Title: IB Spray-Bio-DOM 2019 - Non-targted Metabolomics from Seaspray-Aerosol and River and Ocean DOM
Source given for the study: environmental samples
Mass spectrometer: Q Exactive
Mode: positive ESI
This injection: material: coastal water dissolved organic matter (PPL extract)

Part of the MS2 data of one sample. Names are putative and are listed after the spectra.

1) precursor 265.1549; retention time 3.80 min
265.1550 (1000) = C14H21N2O3+ precursor
229.1341 (353) = C14H17N2O+
247.1441 (239) = C14H19N2O2+
247.1070 (61)
219.1521 (53)
233.1298 (42)
173.0956 (41) = C12H13O+
159.1169 (40) = C12H15+
145.1012 (37)
219.1023 (37) = C13H15O3+
159.0807 (37) = C11H11O+
124.0760 (34) = C7H10NO+
119.0857 (33) = C9H11+
248.1277 (31) = C14H18NO3+
105.0701 (31) = C8H9+
201.0903 (31) = C13H13O2+
131.0855 (30) = C10H11+
135.0807 (28)
147.0805 (27) = C10H11O+
163.0757 (26) = C10H11O2+
177.0906 (26) = C11H13O2+
186.1151 (25)
2) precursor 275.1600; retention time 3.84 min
86.0966 (1000) = C5H12N+
146.1176 (700) = C7H16NO2+
84.0445 (211) = C4H6NO+
258.1121 (113)
257.1281 (108)
258.1346 (84) = C12H20NO5+
198.1124 (59) = C10H16NO3+
130.0499 (58) = C5H8NO3+
212.1273 (56) = C11H18NO3+
214.1226 (52)
184.1330 (39) = C10H18NO2+
169.0858 (35) = C9H13O3+
215.1048 (32)
105.0700 (27)
257.0905 (24)
109.0650 (24)
119.0855 (23)
187.1119 (21)
123.0806 (21)
95.0492 (21)
183.1167 (21)
3) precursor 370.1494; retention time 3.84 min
117.0547 (1000) = C5H9O3+
335.1128 (805) = C17H19O7+
335.1502 (673)
352.1398 (652) = C17H22NO7+
353.1239 (565) = C17H21O8+
307.1183 (537) = C16H19O6+
317.1387 (447)
370.1513 (440) = C17H24NO8+ precursor
289.1073 (391) = C16H17O5+
334.1316 (388)
289.1435 (359)
292.1188 (342) = C15H18NO5+
306.1364 (322)
317.1017 (318) = C17H17O6+
324.1451 (307) = C16H22NO6+
271.1297 (293)
261.1123 (281) = C15H17O4+
111.0442 (277) = C6H7O2+
245.1177 (254) = C15H17O3+
271.0969 (253) = C16H15O4+
201.0915 (249) = C13H13O2+
243.1020 (244) = C15H15O3+
4) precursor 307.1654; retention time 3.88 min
307.1660 (1000) = C16H23N2O4+ precursor
289.1545 (258) = C16H21N2O3+
275.1393 (233) = C15H19N2O3+
289.1165 (105)
247.1450 (72) = C14H19N2O2+
261.1201 (54)
173.0959 (52) = C12H13O+
229.1368 (50)
275.1042 (46)
201.0903 (40) = C13H13O2+
145.1012 (38)
143.0857 (36) = C11H11+
125.0962 (36) = C8H13O+
187.1108 (34)
257.1280 (34) = C15H17N2O2+
119.0857 (34) = C9H11+
261.1611 (33)
109.0649 (33) = C7H9O+
95.0493 (33) = C6H7O+
243.1032 (31)
159.1170 (30) = C12H15+
247.1072 (30) = C13H15N2O3+
5) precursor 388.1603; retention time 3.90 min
353.1234 (1000) = C17H21O8+
335.1128 (816) = C17H19O7+
307.1180 (752) = C16H19O6+
289.1070 (635) = C16H17O5+
325.1265 (634)
335.1496 (519)
388.1630 (463) = C17H26NO9+ precursor
261.1127 (421) = C15H17O4+
247.0969 (410) = C14H15O4+
89.0597 (371) = C4H9O2+
293.1021 (366) = C15H17O6+
317.1023 (360) = C17H17O6+
163.0755 (319) = C10H11O2+
279.1227 (313) = C15H19O5+
109.0650 (298) = C7H9O+
317.1391 (296)
203.1068 (295) = C13H15O2+
151.0755 (289) = C9H11O2+
289.1432 (280)
173.0962 (278) = C12H13O+
271.0961 (273) = C16H15O4+
175.0755 (272) = C11H11O2+
6) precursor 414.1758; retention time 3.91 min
101.0598 (1000) = C5H9O2+
361.1284 (548) = C19H21O7+
379.1414 (531)
333.1338 (432) = C18H21O6+
99.0441 (418) = C5H7O2+
129.0912 (338) = C7H13O2+
111.0440 (333) = C6H7O2+
351.1448 (296) = C18H23O7+
315.1227 (253) = C18H19O5+
125.0597 (244) = C7H9O2+
397.1500 (241) = C19H25O9+
287.1283 (239) = C17H19O4+
85.0650 (194) = C5H9O+
85.0286 (189) = C4H5O2+
127.0390 (188) = C6H7O3+
157.0861 (181) = C8H13O3+
227.1067 (176) = C15H15O2+
175.0968 (166) = C8H15O4+
215.1073 (163) = C14H15O2+
83.0495 (163) = C5H7O+
301.1074 (159) = C17H17O5+
269.1168 (158) = C17H17O3+
7) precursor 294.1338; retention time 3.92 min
294.1342 (1000) = C15H20NO5+ precursor
262.1071 (853) = C14H16NO4+
276.1237 (386) = C15H18NO4+
108.0808 (259) = C7H10N+
276.1605 (211)
234.1122 (154) = C13H16NO3+
248.1279 (145) = C14H18NO3+
202.0857 (142) = C12H12NO2+
216.1019 (134) = C13H14NO2+
276.0880 (129)
174.0904 (112)
244.0966 (110) = C14H14NO3+
276.1962 (107)
188.1062 (98) = C12H14NO+
230.1169 (97) = C14H16NO2+
248.1655 (83)
160.0751 (76) = C10H10NO+
230.0808 (72) = C13H12NO3+
248.0917 (62) = C13H14NO4+
188.0701 (60) = C11H10NO2+
258.1120 (58) = C15H16NO3+
124.0761 (56) = C7H10NO+
8) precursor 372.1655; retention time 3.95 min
337.1287 (1000) = C17H21O7+
319.1180 (773) = C17H19O6+
291.1230 (564) = C16H19O5+
355.1388 (491) = C17H23O8+
309.1341 (445) = C16H21O6+
273.1123 (388) = C16H17O4+
89.0597 (352) = C4H9O2+
301.1071 (321) = C17H17O5+
319.1551 (298)
133.0859 (291)
337.0913 (268)
203.1067 (266) = C13H15O2+
187.1118 (237) = C13H15O+
309.0972 (231) = C15H17O7+
354.1554 (225) = C17H24NO7+
263.1284 (215) = C15H19O4+
308.1164 (211)
163.0753 (210) = C10H11O2+
231.1020 (209) = C14H15O3+
291.0865 (209) = C15H15O6+
249.1125 (201) = C14H17O4+
189.0911 (199) = C12H13O2+
9) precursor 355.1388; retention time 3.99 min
291.1237 (1000) = C16H19O5+
319.1190 (882) = C17H19O6+
337.1296 (835) = C17H21O7+
273.1125 (729) = C16H17O4+
203.1076 (651) = C13H15O2+
109.0647 (581) = C7H9O+
231.1014 (568) = C14H15O3+
177.0915 (548) = C11H13O2+
159.1170 (546) = C12H15+
227.1077 (539) = C15H15O2+
173.0961 (538) = C12H13O+
145.1011 (535)
161.0959 (530)
157.1014 (526) = C12H13+
175.0756 (501) = C11H11O2+
105.0700 (500) = C8H9+
245.1171 (500) = C15H17O3+
217.0856 (466) = C13H13O3+
119.0857 (459) = C9H11+
185.0959 (458) = C13H13O+
217.1218 (448) = C14H17O2+
323.1232 (448)
10) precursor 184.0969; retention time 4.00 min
124.0758 (1000) = C7H10NO+
184.0970 (428) = C9H14NO3+ precursor
166.0863 (252) = C9H12NO2+
138.0914 (218) = C8H12NO+
110.0601 (108) = C6H8NO+
166.1227 (89)
96.0807 (33)
122.0965 (29)
95.0855 (23)
121.0647 (21)
152.0706 (21)
11) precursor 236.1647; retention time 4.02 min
236.1647 (1000) = C14H22NO2+ precursor
218.1541 (302) = C14H20NO+
204.1021 (237)
176.1069 (45) = C11H14NO+
218.1208 (44)
119.0856 (44) = C9H11+
114.0915 (40) = C6H12NO+
190.1225 (34) = C12H16NO+
86.0966 (30) = C5H12N+
96.0809 (26) = C6H10N+
218.0824 (26)
152.1071 (23) = C9H14NO+
105.0699 (23) = C8H9+
190.1587 (19) = C13H20N+
164.1071 (19) = C10H14NO+
147.0683 (17)
218.0457 (16)
194.1542 (15) = C12H20NO+
150.0913 (15) = C9H12NO+
87.0998 (13)
176.0706 (12)
190.0852 (12)
12) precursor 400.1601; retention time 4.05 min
117.0547 (1000) = C5H9O3+
365.1201 (270)
133.0860 (268)
89.0598 (265) = C4H9O2+
347.1144 (193)
319.1183 (192) = C17H19O6+
337.1286 (181) = C17H21O7+
383.1325 (181)
347.1451 (174)
131.0702 (169) = C6H11O3+
111.0441 (162) = C6H7O2+
365.1606 (147)
99.0438 (139) = C5H7O2+
355.1973 (134)
301.1069 (134) = C17H17O5+
85.0286 (125) = C4H5O2+
83.0494 (118) = C5H7O+
113.0598 (117) = C6H9O2+
161.0810 (115) = C7H13O4+
273.1121 (113) = C16H17O4+
141.0547 (111) = C7H9O3+
301.1430 (110)
13) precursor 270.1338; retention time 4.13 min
252.1233 (1000) = C13H18NO4+
238.1077 (399) = C12H16NO4+
178.0860 (296) = C10H12NO2+
124.0758 (253) = C7H10NO+
123.0805 (201) = C8H11O+
270.1339 (191) = C13H20NO5+ precursor
210.1124 (130) = C11H16NO3+
111.0440 (129) = C6H7O2+
196.0967 (97) = C10H14NO3+
192.1011 (87) = C11H14NO2+
238.1430 (78)
224.1277 (75) = C12H18NO3+
252.1950 (68)
236.1281 (61)
97.0284 (61) = C5H5O2+
150.0908 (60) = C9H12NO+
234.1126 (57) = C13H16NO3+
206.1158 (56)
164.1064 (55) = C10H14NO+
253.1546 (53)
220.1335 (52)
253.1061 (49)
14) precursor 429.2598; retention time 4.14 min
411.2492 (1000) = C21H35N2O6+
393.2389 (551) = C21H33N2O5+
166.0864 (204) = C9H12NO2+
375.2277 (189) = C21H31N2O4+
124.0758 (155) = C7H10NO+
429.2615 (136) = C21H37N2O7+ precursor
148.0758 (134) = C9H10NO+
147.1169 (112) = C11H15+
119.0856 (101) = C9H11+
192.1382 (95) = C12H18NO+
105.0699 (86) = C8H9+
175.1117 (71) = C12H15O+
107.0856 (71) = C8H11+
120.0807 (68) = C8H10N+
121.0648 (66) = C8H9O+
93.0700 (66) = C7H9+
106.0652 (61) = C7H8N+
202.1075 (60) = C9H16NO4+
184.0974 (55) = C9H14NO3+
149.0601 (49) = C9H9O2+
136.1122 (48) = C9H14N+
95.0854 (48) = C7H11+
15) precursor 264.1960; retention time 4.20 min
264.1961 (1000) = C16H26NO2+ precursor
121.1013 (200) = C9H13+
124.1122 (98) = C8H14N+
98.0965 (76) = C6H12N+
246.1854 (60) = C16H24NO+
107.0856 (59) = C8H11+
149.0961 (54) = C10H13O+
246.1124 (44)
123.1168 (39) = C9H15+
246.0757 (33)
167.1069 (32) = C10H15O2+
220.2062 (31) = C15H26N+
232.1463 (25) = C15H20O2+•
204.1015 (24)
218.1167 (22)
246.1489 (21)
105.0700 (18) = C8H9+
183.1015 (17)
96.0809 (14) = C6H10N+
176.1063 (13) = C11H14NO+
107.0495 (12) = C7H7O+
81.0700 (12) = C6H9+
16) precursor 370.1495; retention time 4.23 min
143.0704 (1000) = C7H11O3+
111.0441 (887) = C6H7O2+
75.0444 (417) = C3H7O2+
335.1497 (390)
99.0440 (362) = C5H7O2+
335.1125 (328) = C17H19O7+
317.1388 (286)
307.1178 (250) = C16H19O6+
115.0754 (247) = C6H11O2+
353.1216 (243)
289.1072 (207) = C16H17O5+
352.1388 (200) = C17H22NO7+
289.1434 (199)
353.1614 (176)
101.0597 (167) = C5H9O2+
352.1797 (160)
271.1331 (159)
203.1068 (157) = C13H15O2+
317.1019 (152) = C17H17O6+
83.0493 (140) = C5H7O+
261.1129 (140) = C15H17O4+
157.1012 (137) = C12H13+
17) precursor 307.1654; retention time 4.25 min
307.1660 (1000) = C16H23N2O4+ precursor
289.1548 (597) = C16H21N2O3+
275.1395 (223) = C15H19N2O3+
289.1163 (72)
229.1370 (62)
261.1612 (60)
173.0965 (55) = C12H13O+
187.1111 (46) = C13H15O+
215.1056 (45)
275.1033 (42)
201.0892 (42)
157.1012 (42) = C12H13+
105.0699 (42) = C8H9+
257.1284 (40) = C15H17N2O2+
143.0856 (40) = C11H11+
159.0807 (39) = C11H11O+
159.1170 (39) = C12H15+
145.1012 (38)
261.1145 (37)
119.0859 (35) = C9H11+
131.0855 (35) = C10H11+
135.0807 (33)
18) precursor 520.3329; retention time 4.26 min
89.0598 (1000) = C4H9O2+ (piece *CCOCCO)
133.0860 (486)
87.0442 (102) = C4H7O2+
177.1123 (80) = C8H17O4+ (piece *CCOCCOCCOCCO)
131.0704 (29) = C6H11O3+
503.3077 (24) = C22H47O12+
212.1183 (22)
19) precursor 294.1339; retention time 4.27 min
276.1233 (1000) = C15H18NO4+
258.1125 (759) = C15H16NO3+
294.1343 (713) = C15H20NO5+ precursor
150.0914 (491) = C9H12NO+
230.1174 (235) = C14H16NO2+
262.1068 (224) = C14H16NO4+
276.1593 (195)
138.0914 (155) = C8H12NO+
248.1276 (137) = C14H18NO3+
202.1223 (113) = C13H16NO+
276.0884 (110)
265.1265 (109)
234.1117 (104) = C13H16NO3+
276.1958 (101)
221.1370 (97)
203.1261 (90)
139.0390 (86) = C7H7O3+
119.0856 (86) = C9H11+
202.0855 (83) = C12H12NO2+
188.1061 (83)
248.2007 (79)
220.1324 (59)
20) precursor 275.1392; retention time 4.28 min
275.1392 (1000) = C15H19N2O3+ precursor
230.1177 (419) = C14H16NO2+
122.0602 (216) = C7H8NO+
204.1387 (192) = C13H18NO+
188.1071 (172) = C12H14NO+
159.1168 (144) = C12H15+
231.1136 (141) = C13H15N2O2+
161.0960 (117)
232.1336 (112) = C14H18NO2+
257.1308 (112)
187.1113 (104) = C13H15O+
257.0902 (97)
202.1229 (94) = C13H16NO+
190.1231 (91) = C12H16NO+
136.0757 (86) = C8H10NO+
133.1013 (83)
119.0854 (69) = C9H11+
157.1015 (68) = C12H13+
147.1171 (67) = C11H15+
109.0649 (64) = C7H9O+
94.0651 (60) = C6H8N+
243.1132 (58) = C14H15N2O2+
21) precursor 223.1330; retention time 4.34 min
223.1320 (1000) = C13H19O3+ precursor
109.0649 (806) = C7H9O+
163.1118 (543) = C11H15O+
205.1217 (508) = C13H17O2+
135.1168 (430) = C10H15+
177.1269 (354) = C12H17O+
159.1169 (339) = C12H15+
97.0649 (323) = C6H9O+
145.1012 (269)
121.1012 (203) = C9H13+
187.1119 (186) = C13H15O+
81.0701 (157) = C6H9+
95.0492 (156) = C6H7O+
119.0856 (148) = C9H11+
107.0856 (134) = C8H11+
135.0806 (111)
177.0910 (109) = C11H13O2+
149.0964 (101) = C10H13O+
163.0753 (100) = C10H11O2+
133.1012 (99)
131.0856 (96) = C10H11+
167.0704 (93) = C9H11O3+
22) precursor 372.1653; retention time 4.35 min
337.1284 (1000) = C17H21O7+
291.1229 (710) = C16H19O5+
319.1176 (671) = C17H19O6+
309.1337 (526) = C16H21O6+
355.1394 (525) = C17H23O8+
319.1547 (448)
273.1124 (375) = C16H17O4+
245.1172 (336) = C15H17O3+
337.1655 (319)
109.0650 (288) = C7H9O+
105.0701 (255) = C8H9+
217.1222 (255) = C14H17O2+
231.1016 (255) = C14H15O3+
259.0971 (248) = C15H15O4+
372.1707 (235)
187.1119 (230) = C13H15O+
159.0807 (227) = C11H11O+
249.1116 (224) = C14H17O4+
301.1444 (220)
189.0911 (218) = C12H13O2+
291.1594 (210)
173.0964 (208) = C12H13O+
23) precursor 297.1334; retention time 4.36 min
233.1164 (1000) = C14H17O3+
279.1248 (855)
173.0963 (768) = C12H13O+
261.1129 (758) = C15H17O4+
219.1005 (683)
191.1061 (654) = C12H15O2+
145.1013 (611)
215.1071 (564) = C14H15O2+
177.0910 (555) = C11H13O2+
187.1119 (541) = C13H15O+
119.0857 (531) = C9H11+
107.0856 (513) = C8H11+
159.0805 (505) = C11H11O+
205.1221 (501) = C13H17O2+
297.1358 (493) = C15H21O6+ precursor
135.0806 (487)
109.0649 (468) = C7H9O+
280.1190 (466)
159.1169 (453) = C12H15+
131.0859 (444) = C10H11+
95.0493 (429) = C6H7O+
147.0806 (418) = C10H11O+
24) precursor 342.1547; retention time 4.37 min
307.1181 (1000) = C16H19O6+
325.1286 (908) = C16H21O7+
324.1446 (613) = C16H22NO6+
261.1124 (520) = C15H17O4+
279.1220 (506) = C15H19O5+
289.1074 (474) = C16H17O5+
247.0965 (451) = C14H15O4+
264.1234 (357) = C14H18NO4+
310.1298 (328) = C15H20NO6+
219.1015 (322) = C13H15O3+
307.1539 (290)
215.1067 (289) = C14H15O2+
292.1181 (288) = C15H18NO5+
201.0907 (272) = C13H13O2+
306.1359 (268)
233.1166 (255) = C14H17O3+
289.1432 (246)
173.0961 (245) = C12H13O+
157.1005 (219) = C12H13+
171.1176 (214) = C13H15+
191.1070 (212) = C12H15O2+
107.0858 (211) = C8H11+
25) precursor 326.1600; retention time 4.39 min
326.1606 (1000) = C16H24NO6+ precursor
280.1543 (603) = C15H22NO4+
175.1118 (490) = C12H15O+
95.0856 (421) = C7H11+
203.1068 (379) = C13H15O2+
248.1284 (320) = C14H18NO3+
308.1499 (280) = C16H22NO5+
202.1225 (246) = C13H16NO+
294.1340 (238) = C15H20NO5+
161.0962 (236)
133.1013 (222)
193.1226 (196) = C12H17O2+
230.1177 (169) = C14H16NO2+
119.0857 (157) = C9H11+
266.1391 (150) = C14H20NO4+
308.1140 (146)
157.1013 (136) = C12H13+
191.1068 (130) = C12H15O2+
80.0497 (123) = C5H6N+
105.0700 (118) = C8H9+
309.1345 (118)
147.0804 (114) = C10H11O+

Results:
1 (265.1549): The ion is C14H21N2O3+. Estimated probability 0.99.
2 (275.1600): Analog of gamma-Glutamylleucine (CC(C)CC(N=C(O)CCC(N)C(=O)O)C(=O)O); mass difference +14.0157, +CH2. That gives C12H22N2O5 ([M+H]+). Probably one more CH2 (methylated form or homolog); the site is not known. The link is tentative.
3 (370.1494): The ion is C17H24NO8+. Estimated probability 0.99.
4 (307.1654): The ion is C16H23N2O4+.
5 (388.1603): The ion is C17H26NO9+. Class: Prenol lipids. Estimated probability 1.00.
6 (414.1758): Ion C19H28NO9+, likely [M+NH4]+ of C19H24O9; structure open. Estimated probability 0.93.
7 (294.1338): The ion is C15H20NO5+.
8 (372.1655): The ion is C17H26NO8+. Estimated probability 1.00.
9 (355.1388): The ion is C17H23O8+. Estimated probability 0.99.
10 (184.0969): The ion is C9H14NO3+.
11 (236.1647): The ion is C14H22NO2+.
12 (400.1601): Ion C18H26NO9+, likely [M+NH4]+ of C18H22O9; structure open.
13 (270.1338): Ion C13H20NO5+, likely [M+H]+ of C13H19NO5; structure open.
14 (429.2598): Ion C21H37N2O7+, likely [M+H]+ of C21H36N2O7; structure open.
15 (264.1960): The ion is C16H26NO2+. Estimated probability 1.00.
16 (370.1495): The ion is C17H24NO8+.
17 (307.1654): Ion C16H23N2O4+, likely [M+H]+ of C16H22N2O4; structure open. Estimated probability 0.73.
18 (520.3329): [M+NH4]+, C22H46O12, OCCOCCOCCOCCOCCOCCOCCOCCOCCOCCOCCO, undecaethylene glycol [level 2]
19 (294.1339): Ion C15H20NO5+, likely [M+H]+ of C15H19NO5; structure open.
20 (275.1392): The ion is C15H19N2O3+. Estimated probability 1.00.
21 (223.1330): The ion is C13H19O3+. Estimated probability 1.00.
22 (372.1653): Ion C17H26NO8+, likely [M+NH4]+ of C17H22O8; structure open. Estimated probability 0.97.
23 (297.1334): Ion C15H21O6+, likely [M+H]+ of C15H20O6; structure open.
24 (342.1547): The ion is C16H24NO7+. Estimated probability 1.00.
25 (326.1600): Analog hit: 3-Pyrrolidineacetic acid, 2-carboxy-4-[(1Z,3E,5R)-5-carboxy-1-methyl-1,3-hexadien-1-yl]-, (2S,3S,4S)- | CC(=CC=CC(C)C(=O)O)C1CNC(C(=O)O)C1CC(=O)O | [M+H]+ | delta +14.0157 | +CH2. So [M+H]+ of C16H23NO6. The formula is firmer than the structure.
